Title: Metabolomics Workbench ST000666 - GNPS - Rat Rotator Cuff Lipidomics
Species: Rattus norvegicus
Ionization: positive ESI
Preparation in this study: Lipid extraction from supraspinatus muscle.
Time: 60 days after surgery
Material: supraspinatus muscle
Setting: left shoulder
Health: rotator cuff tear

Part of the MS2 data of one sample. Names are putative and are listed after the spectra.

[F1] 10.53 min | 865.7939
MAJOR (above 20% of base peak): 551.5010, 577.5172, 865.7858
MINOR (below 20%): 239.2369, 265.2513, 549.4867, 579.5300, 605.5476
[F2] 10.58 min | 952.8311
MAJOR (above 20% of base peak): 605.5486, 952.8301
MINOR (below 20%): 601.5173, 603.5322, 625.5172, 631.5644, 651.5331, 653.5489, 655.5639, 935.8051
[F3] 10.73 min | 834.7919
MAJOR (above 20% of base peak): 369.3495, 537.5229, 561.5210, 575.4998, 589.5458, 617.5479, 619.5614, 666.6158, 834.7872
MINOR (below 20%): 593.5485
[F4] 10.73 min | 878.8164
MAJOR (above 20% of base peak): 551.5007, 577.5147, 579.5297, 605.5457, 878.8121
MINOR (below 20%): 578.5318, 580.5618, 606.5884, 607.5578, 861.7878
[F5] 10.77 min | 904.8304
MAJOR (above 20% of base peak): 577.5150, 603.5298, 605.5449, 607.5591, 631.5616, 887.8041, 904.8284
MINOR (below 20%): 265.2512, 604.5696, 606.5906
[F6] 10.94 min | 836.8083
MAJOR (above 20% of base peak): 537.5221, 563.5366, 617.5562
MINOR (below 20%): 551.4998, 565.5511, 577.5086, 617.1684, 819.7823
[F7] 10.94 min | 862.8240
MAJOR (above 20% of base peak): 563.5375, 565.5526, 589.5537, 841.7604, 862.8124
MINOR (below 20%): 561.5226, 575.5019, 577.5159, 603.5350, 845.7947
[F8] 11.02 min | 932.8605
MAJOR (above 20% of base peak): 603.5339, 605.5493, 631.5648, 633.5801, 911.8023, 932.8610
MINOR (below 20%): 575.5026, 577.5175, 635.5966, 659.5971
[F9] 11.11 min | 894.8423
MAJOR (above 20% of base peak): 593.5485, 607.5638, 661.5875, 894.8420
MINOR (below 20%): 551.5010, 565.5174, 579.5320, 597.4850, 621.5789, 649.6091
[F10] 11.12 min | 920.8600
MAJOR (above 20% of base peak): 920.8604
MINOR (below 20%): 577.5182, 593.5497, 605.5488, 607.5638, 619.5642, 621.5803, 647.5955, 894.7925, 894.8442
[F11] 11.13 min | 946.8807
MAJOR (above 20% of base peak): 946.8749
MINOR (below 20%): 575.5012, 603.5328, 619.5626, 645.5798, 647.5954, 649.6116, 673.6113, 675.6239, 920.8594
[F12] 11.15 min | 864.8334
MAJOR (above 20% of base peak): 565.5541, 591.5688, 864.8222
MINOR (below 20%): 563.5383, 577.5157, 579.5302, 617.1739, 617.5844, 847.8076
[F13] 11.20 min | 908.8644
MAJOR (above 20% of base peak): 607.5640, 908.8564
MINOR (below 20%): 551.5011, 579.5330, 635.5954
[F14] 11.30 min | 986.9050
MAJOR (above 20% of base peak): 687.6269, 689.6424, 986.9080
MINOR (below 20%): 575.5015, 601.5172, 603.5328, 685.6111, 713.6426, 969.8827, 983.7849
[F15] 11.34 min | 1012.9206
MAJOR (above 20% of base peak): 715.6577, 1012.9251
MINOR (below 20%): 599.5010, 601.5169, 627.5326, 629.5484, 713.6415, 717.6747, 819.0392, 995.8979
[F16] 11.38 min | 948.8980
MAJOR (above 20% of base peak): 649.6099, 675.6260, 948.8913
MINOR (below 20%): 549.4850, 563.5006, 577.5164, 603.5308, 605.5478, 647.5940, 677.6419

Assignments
F1 (865.7939): No annotation.
F2 (952.8311): triacylglycerol; TG 58:6; C61H106O6; [M+NH4]+.
Peaks:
- 601.5173 C39H69O4+
- 603.5322 C39H71O4+
- 605.5486 C39H73O4+
- 625.5172 C41H69O4+
- 631.5644 C41H75O4+
- 651.5331 C43H71O4+
- 653.5489 C43H73O4+
- 655.5639 C43H75O4+
- 935.8051 C61H107O6+
- 952.8301 precursor
F3 (834.7919): The ion is C53H104NO5+.
Peaks:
- 369.3495 C27H45+
- 537.5229 C35H69O3+
- 561.5210 C37H69O3+
- 589.5458 C38H71NO3+•
- 593.5485 C38H73O4+
- 834.7872 precursor
F4 (878.8164): Level 3: TG 52:1 | C55H104O6 | [M+NH4]+.
Peaks:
- 551.5007 C35H67O4+
- 861.7878 C55H105O6+
- 878.8121 precursor
F5 (904.8304): [M+NH4]+ of TG 54:2, C57H106O6 (rule-based lipid annotation).
Peaks:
- 265.2512 C18H33O+
- 604.5696 C39H74NO3+
- 887.8041 C57H107O6+
- 904.8284 precursor
F6 (836.8083): Ion formula probably C53H106NO5+.
Peaks:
- 537.5221 C35H69O3+
- 563.5366 C37H71O3+
- 819.7823 C53H103O5+
F7 (862.8240): C55H104O5, [M+NH4]+: TG O-52:2 or an isomer (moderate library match).
Peaks:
- 561.5226 C37H69O3+
- 563.5375 C37H71O3+
- 577.5159 C37H69O4+
- 589.5537 C39H73O3+
- 845.7947 C55H105O5+
F8 (932.8605): triacylglycerol; TG 56:2; C59H110O6; [M+NH4]+.
Peaks:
- 575.5026 C37H67O4+
- 577.5175 C37H69O4+
- 603.5339 C39H71O4+
- 605.5493 C39H73O4+
- 631.5648 C41H75O4+
- 633.5801 C41H77O4+
- 635.5966 C41H79O4+
- 659.5971 C43H79O4+
- 932.8610 precursor
F9 (894.8423): Level 3: TG 53:0 | C56H108O6 | [M+NH4]+.
Peaks:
- 551.5010 C35H67O4+
- 565.5174 C36H69O4+
- 579.5320 C37H71O4+
- 593.5485 C38H73O4+
- 607.5638 C39H75O4+
- 621.5789 C40H77O4+
- 649.6091 C42H81O4+
- 894.8420 precursor
F10 (920.8600): The ion is C58H114NO6+.
Peaks:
- 577.5182 C37H69O4+
- 593.5497 C38H73O4+
- 605.5488 C39H73O4+
- 607.5638 C39H75O4+
- 619.5642 C40H75O4+
- 621.5803 C40H77O4+
- 647.5955 C42H79O4+
- 894.8442 C56H112NO6+
- 920.8604 precursor
F11 (946.8807): The ion is C60H116NO6+.
Peaks:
- 575.5012 C37H67O4+
- 603.5328 C39H71O4+
- 619.5626 C40H75O4+
- 645.5798 C42H77O4+
- 647.5954 C42H79O4+
- 649.6116 C42H81O4+
- 673.6113 C44H81O4+
- 920.8594 C58H114NO6+
- 946.8749 precursor
F12 (864.8334): Ion formula probably C55H110NO5+.
Peaks:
- 563.5383 C37H71O3+
- 565.5541 C37H73O3+
- 591.5688 C39H75O3+
- 847.8076 C55H107O5+
F13 (908.8644): Lipid: TG 54:0 (C57H110O6, [M+NH4]+).
Peaks:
- 551.5011 C35H67O4+
- 579.5330 C37H71O4+
- 607.5640 C39H75O4+
- 635.5954 C41H79O4+
- 908.8564 precursor
F14 (986.9050): triacylglycerol; TG 60:3; C63H116O6; [M+NH4]+. Only the total of carbons and double bonds is known.
Peaks:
- 575.5015 C37H67O4+
- 601.5172 C39H69O4+
- 603.5328 C39H71O4+
- 685.6111 C45H81O4+
- 687.6269 C45H83O4+
- 689.6424 C45H85O4+
- 713.6426 C47H85O4+
- 969.8827 C63H117O6+
- 986.9080 precursor
F15 (1012.9206): Level 3: TG 62:4 | C65H118O6 | [M+NH4]+.
Peaks:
- 599.5010 C39H67O4+
- 601.5169 C39H69O4+
- 627.5326 C41H71O4+
- 629.5484 C41H73O4+
- 713.6415 C47H85O4+
- 715.6577 C47H87O4+
- 717.6747 C47H89O4+
- 995.8979 C65H119O6+
- 1012.9251 precursor
F16 (948.8980): triacylglycerol; TG 57:1; C60H114O6; [M+NH4]+.
Peaks:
- 549.4850 C35H65O4+
- 563.5006 C36H67O4+
- 577.5164 C37H69O4+
- 605.5478 C39H73O4+
- 647.5940 C42H79O4+
- 649.6099 C42H81O4+
- 675.6260 C44H83O4+
- 677.6419 C44H85O4+
- 948.8913 precursor
